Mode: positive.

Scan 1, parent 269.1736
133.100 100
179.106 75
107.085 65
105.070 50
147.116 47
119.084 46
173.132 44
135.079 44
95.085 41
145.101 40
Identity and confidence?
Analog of artemisinin (CC1CCC2C(C)C(=O)OC3OC4(C)CCC1C32OO4); mass difference -13.9793, +H2 -O. Ion C15H25O4+, neutral C15H24O4. The link is tentative. RT = 3.8 min.
Annotated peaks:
95.085 C7H11+ (loss of C8H14O4)
105.070 C8H9+ (loss of C7H16O4)
107.085 C8H11+ (loss of C7H14O4)
119.084 C9H11+ (loss of C6H14O4)
133.100 C10H13+ (loss of C5H12O4)
135.079 C9H11O+ (loss of C6H14O3)
145.101 C11H13+ (loss of C4H12O4)
147.116 C11H15+ (loss of C4H10O4)
173.132 C13H17+ (loss of C2H8O4)
179.106 C11H15O2+ (loss of C4H10O2)

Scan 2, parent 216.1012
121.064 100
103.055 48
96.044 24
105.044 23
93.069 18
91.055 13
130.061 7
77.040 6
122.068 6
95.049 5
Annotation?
Likely formula C13H13NO2 ([M+H]+, ion C13H14NO2+). Confidence 0.71. RT = 3.2 min.
Annotated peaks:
91.055 C7H7+ (loss of C6H7NO2)
93.069 C7H9+ (loss of C6H5NO2)
95.049 C6H7O+ (loss of C7H7NO)
96.044 C5H6NO+ (loss of C8H8O)
103.055 C8H7+ (loss of C5H7NO2)
121.064 C8H9O+ (loss of C5H5NO)

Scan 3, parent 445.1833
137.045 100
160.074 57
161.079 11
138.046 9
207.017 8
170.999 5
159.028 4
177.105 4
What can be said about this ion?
Unknown. RT = 1.0 min

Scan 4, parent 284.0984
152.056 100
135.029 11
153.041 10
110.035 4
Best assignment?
Likely formula C10H13N5O5 ([M+H]+, ion C10H14N5O5+). Confidence 1.00. RT = 1.0 min.
Chance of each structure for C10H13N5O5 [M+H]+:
Guanosine, Nc1nc2c(ncn2C2OC(CO)C(O)C2O)c(=O)[nH]1, p=43%
other, p=57%
Annotated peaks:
135.029 C5H3N4O+ (loss of C5H11NO4)
152.056 C5H6N5O+ (loss of C5H8O4)
153.041 C5H5N4O2+ (loss of C5H9NO3)

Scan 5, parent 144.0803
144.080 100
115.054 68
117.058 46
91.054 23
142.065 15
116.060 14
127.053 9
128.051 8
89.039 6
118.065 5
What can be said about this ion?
Ion formula C10H10N+; adduct and structure open. Confidence 1.00. RT = 3.3 min.
Annotated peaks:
89.039 C7H5+ (loss of C3H5N)
91.054 C7H7+ (loss of C3H3N)
115.054 C9H7+ (loss of CH3N)
118.065 C8H8N+ (loss of C2H2)
127.053 C10H7+ (loss of NH3)
144.080 C10H10N+ (precursor)

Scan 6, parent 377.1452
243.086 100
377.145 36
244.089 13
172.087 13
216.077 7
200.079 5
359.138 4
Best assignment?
Tentative: Riboflavin (C17H20N4O6, [M+H]+), Cc1cc2nc3c(=O)[nH]c(=O)nc-3n(CC(O)C(O)C(O)CO)c2cc1C, or a close isomer. Class: Organoheterocyclic compounds / Pteridines and derivatives. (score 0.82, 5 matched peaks). RT = 3.8 min.
Annotated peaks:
172.087 C10H10N3+
377.145 C17H21N4O6+ (precursor)

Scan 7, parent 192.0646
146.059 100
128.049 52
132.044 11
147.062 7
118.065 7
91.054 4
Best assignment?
Putatively (2-oxo-2,3-dihydro-1H-indol-3-yl)acetic acid (C10H9NO3, [M+H]+): O=C(O)CC1C(=O)Nc2ccccc21 Ambiguous: 2-oxo-1,2,3,4-tetrahydroquinoline-4-carboxylic acid (O=C1CC(C(=O)O)c2ccccc2N1) fits too. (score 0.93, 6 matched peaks). RT = 3.8 min.
Annotated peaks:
91.054 C7H7+ (loss of C3H3NO3)
118.065 C8H8N+ (loss of C2H2O3)
128.049 C9H6N+ (loss of CH2O2 + H2O)
132.044 C8H6NO+ (loss of C2H4O2)
146.059 C9H8NO+ (loss of CH2O2)

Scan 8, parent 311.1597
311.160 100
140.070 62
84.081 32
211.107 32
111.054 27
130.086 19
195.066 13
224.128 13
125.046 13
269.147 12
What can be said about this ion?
Likely formula C15H22N2O5 ([M+H]+, ion C15H23N2O5+). Confidence 0.75. RT = 3.4 min.
Annotated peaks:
84.081 C5H10N+
111.054 C5H7N2O+
125.046 C6H7NO2+•
130.086 C6H12NO2+ (loss of C9H11NO3)
140.070 C7H10NO2+ (loss of C8H13NO3)
195.066 C13H9NO+•
211.107 C10H15N2O3+ (loss of C5H8O2)
224.128 C12H18NO3+ (loss of C3H5NO2)
311.160 C15H23N2O5+ (precursor)

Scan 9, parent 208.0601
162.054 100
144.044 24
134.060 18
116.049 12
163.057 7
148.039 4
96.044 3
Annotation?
Likely formula C10H9NO4 ([M+H]+, ion C10H10NO4+). Class: Indoles and derivatives. Confidence 1.00. RT = 3.5 min.
Chance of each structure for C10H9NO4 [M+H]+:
2-(7-hydroxy-2-oxo-1,3-dihydroindol-3-yl)acetic acid, O=C(O)CC1C(=O)Nc2c(O)cccc21, p=14%
2-(6-hydroxy-2-oxo-1,3-dihydroindol-3-yl)acetic acid, O=C(O)CC1C(=O)Nc2cc(O)ccc21, p=5%
2-(5-hydroxy-2-oxo-1,3-dihydroindol-3-yl)acetic acid, O=C(O)CC1C(=O)Nc2ccc(O)cc21 (in silico), p=3%
other, p=78%
Annotated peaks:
116.049 C8H6N+ (loss of C2H4O4)
134.060 C8H8NO+ (loss of C2H2O3)
144.044 C9H6NO+ (loss of CH2O2 + H2O)
162.054 C9H8NO2+ (loss of CH2O2)

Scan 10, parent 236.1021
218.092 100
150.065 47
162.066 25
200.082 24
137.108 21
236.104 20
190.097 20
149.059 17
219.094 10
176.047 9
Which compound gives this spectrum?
Likely formula C11H13N3O3 ([M+H]+, ion C11H14N3O3+). Class: Carboxylic acids and derivatives. Confidence 0.97. RT = 3.4 min.
Chance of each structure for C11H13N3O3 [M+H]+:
O=C(O)CCCNc1nc2ccc(O)cc2[nH]1 (in silico), p=18%
other, p=82%
Annotated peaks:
149.059 C9H9O2+ (loss of C2H5N3O)
150.065 C7H8N3O+ (loss of C4H6O2)
162.066 C8H8N3O+ (loss of C3H6O2)
190.097 C10H12N3O+ (loss of CH2O2)
200.082 C11H10N3O+ (loss of 2 H2O)
218.092 C11H12N3O2+ (loss of H2O)
236.104 C11H14N3O3+ (precursor)

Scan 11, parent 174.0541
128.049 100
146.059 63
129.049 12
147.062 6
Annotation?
Ion formula C10H8NO2+; adduct and structure open. Class: Indoles and derivatives. Confidence 1.00. RT = 3.5 min.
Chance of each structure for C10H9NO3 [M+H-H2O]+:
(2-oxo-2,3-dihydro-1H-indol-3-yl)acetic acid, O=C(O)CC1C(O)=Nc2ccccc21, p=30%
other, p=70%
Annotated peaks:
128.049 C9H6N+ (loss of CH2O2)
146.059 C9H8NO+ (loss of CO)

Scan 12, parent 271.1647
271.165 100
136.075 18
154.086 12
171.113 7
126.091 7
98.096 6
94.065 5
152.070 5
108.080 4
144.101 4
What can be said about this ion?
Likely formula C13H22N2O4 ([M+H]+, ion C13H23N2O4+). Confidence 0.78. RT = 3.5 min.
Chance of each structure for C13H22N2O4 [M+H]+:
O=C(O)CCCCN=CCC=NCCCCC(=O)O (in silico), p=10%
other, p=90%
Annotated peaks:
94.065 C6H8N+ (loss of C7H15NO4)
98.096 C6H12N+ (loss of C7H11NO4)
108.080 C7H10N+ (loss of C6H13NO4)
126.091 C7H12NO+ (loss of C6H11NO3)
136.075 C8H10NO+ (loss of C5H13NO3)
144.101 C7H14NO2+ (loss of C6H9NO2)
152.070 C8H10NO2+ (loss of C5H13NO2)
154.086 C8H12NO2+ (loss of C5H11NO2)
171.113 C8H15N2O2+ (loss of C5H8O2)
271.165 C13H23N2O4+ (precursor)

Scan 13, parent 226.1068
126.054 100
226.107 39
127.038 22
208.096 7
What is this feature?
Likely formula C11H15NO4 ([M+H]+, ion C11H16NO4+). Confidence 0.96. RT = 3.3 min.
Chance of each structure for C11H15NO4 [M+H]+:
5-(3-hydroxy-2-methyl-4-oxo-1-pyridinyl)pentanoic acid, Cc1c(O)c(=O)ccn1CCCCC(=O)O, p=22%
other, p=78%
Annotated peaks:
126.054 C6H8NO2+ (loss of C5H8O2)
127.038 C6H7O3+ (loss of C5H9NO)
208.096 C11H14NO3+ (loss of H2O)
226.107 C11H16NO4+ (precursor)

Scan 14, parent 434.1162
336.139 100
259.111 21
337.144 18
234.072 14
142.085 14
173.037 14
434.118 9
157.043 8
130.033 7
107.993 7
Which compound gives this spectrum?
Unassigned. RT = 3.1 min

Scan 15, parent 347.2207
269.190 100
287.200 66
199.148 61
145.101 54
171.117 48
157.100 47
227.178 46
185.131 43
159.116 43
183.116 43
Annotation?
Likely formula C21H30O4 ([M+H]+, ion C21H31O4+). Confidence 0.79. RT = 3.9 min.
Annotated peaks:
145.101 C11H13+
157.100 C12H13+ (loss of C9H18O4)
159.116 C12H15+ (loss of C9H16O4)
171.117 C13H15+ (loss of C8H16O4)
183.116 C14H15+ (loss of C7H16O4)
185.131 C14H17+ (loss of C7H14O4)
199.148 C15H19+ (loss of C6H12O4)
227.178 C17H23+ (loss of C4H8O4)
269.190 C19H25O+ (loss of C2H6O3)
287.200 C19H27O2+ (loss of C2H4O2)

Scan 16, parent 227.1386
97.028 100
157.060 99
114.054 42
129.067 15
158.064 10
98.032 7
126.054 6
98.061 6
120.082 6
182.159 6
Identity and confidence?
Likely formula C11H18N2O3 ([M+H]+, ion C11H19N2O3+). Confidence 0.99. RT = 1.2 min.
Chance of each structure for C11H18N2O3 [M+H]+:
pentobarbital, CCCC(C)C1(CC)C(=O)NC(=O)NC1=O, p=30%
5-ethyl-5-pentan-3-yl-1,3-diazinane-2,4,6-trione, CCC(CC)C1(CC)C(=O)NC(=O)NC1=O, p=6%
Amobarbital, CCC1(CCC(C)C)C(=O)N=C(O)NC1=O, p=6%
5-ethyl-1-pentan-2-yl-1,3-diazinane-2,4,6-trione, CCCC(C)N1C(=O)NC(=O)C(CC)C1=O, p=5%
other, p=53%
Annotated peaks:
97.028 C5H5O2+ (loss of C6H14N2O)
98.061 C5H8NO+ (loss of C6H11NO2)
114.054 C5H8NO2+ (loss of C6H11NO)
126.054 C6H8NO2+ (loss of C5H11NO)
157.060 C6H9N2O3+ (loss of C5H10)

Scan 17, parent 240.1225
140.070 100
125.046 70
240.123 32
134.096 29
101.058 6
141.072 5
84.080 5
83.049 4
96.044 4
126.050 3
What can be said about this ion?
Likely formula C12H17NO4 ([M+H]+, ion C12H18NO4+). Confidence 0.97. RT = 3.5 min.
Annotated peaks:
84.080 C5H10N+ (loss of C7H8O4)
101.058 C5H9O2+ (loss of C7H9NO2)
125.046 C6H7NO2+•
134.096 C9H12N+ (loss of C3H6O4)
140.070 C7H10NO2+ (loss of C5H8O2)
240.123 C12H18NO4+ (precursor)

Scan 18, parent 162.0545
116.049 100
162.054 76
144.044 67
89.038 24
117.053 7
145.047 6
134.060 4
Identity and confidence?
Likely formula C9H7NO2 ([M+H]+, ion C9H8NO2+). Class: Quinolines and derivatives. Confidence 0.99. RT = 3.8 min.
Annotated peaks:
89.038 C7H5+ (loss of C2H3NO2)
116.049 C8H6N+ (loss of CH2O2)
134.060 C8H8NO+ (loss of CO)
144.044 C9H6NO+ (loss of H2O)
162.054 C9H8NO2+ (precursor)

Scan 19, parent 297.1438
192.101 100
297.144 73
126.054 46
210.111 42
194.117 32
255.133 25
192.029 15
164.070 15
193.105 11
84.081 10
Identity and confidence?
Likely formula C14H20N2O5 ([M+H]+, ion C14H21N2O5+). Class: Carboxylic acids and derivatives. Confidence 0.93. RT = 3.3 min.
Chance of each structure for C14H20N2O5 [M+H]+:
CC(=O)NC(CCCCn1cc(O)c(=O)cc1C)C(=O)O (in silico), p=7%
CC(=O)NC(CCCCn1ccc(=O)c(O)c1C)C(=O)O (in silico), p=5%
CC(=O)NC(CCCCNCC(=O)c1ccco1)C(=O)O (in silico), p=4%
other, p=84%
Annotated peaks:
84.081 C5H10N+
126.054 C6H8NO2+ (loss of C8H13NO3)
164.070 C9H10NO2+ (loss of C5H11NO3)
192.101 C11H14NO2+ (loss of C3H7NO3)
194.117 C11H16NO2+ (loss of C3H5NO3)
210.111 C11H16NO3+ (loss of C3H5NO2)
255.133 C12H19N2O4+ (loss of C2H2O)
297.144 C14H21N2O5+ (precursor)

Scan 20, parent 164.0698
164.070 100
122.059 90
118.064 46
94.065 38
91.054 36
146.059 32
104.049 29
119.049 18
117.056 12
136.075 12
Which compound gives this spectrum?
Ion formula C9H10NO2+; adduct and structure open. Confidence 1.00. RT = 4.0 min.
Annotated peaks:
91.054 C7H7+ (loss of C2H3NO2)
94.065 C6H8N+ (loss of C3H2O2)
104.049 C7H6N+ (loss of C2H4O2)
117.056 C8H7N+•
118.064 C8H8N+ (loss of CH2O2)
119.049 C8H7O+ (loss of CH3NO)
122.059 C7H8NO+ (loss of C2H2O)
136.075 C8H10NO+ (loss of CO)
146.059 C9H8NO+ (loss of H2O)
164.070 C9H10NO2+ (precursor)

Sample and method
Sample origin: Rattus norvegicus
MS platform: impact
Sample: method: C18 reversed-phase UHPLC, positive mode, Bruker maXis Impact; material: cecal content
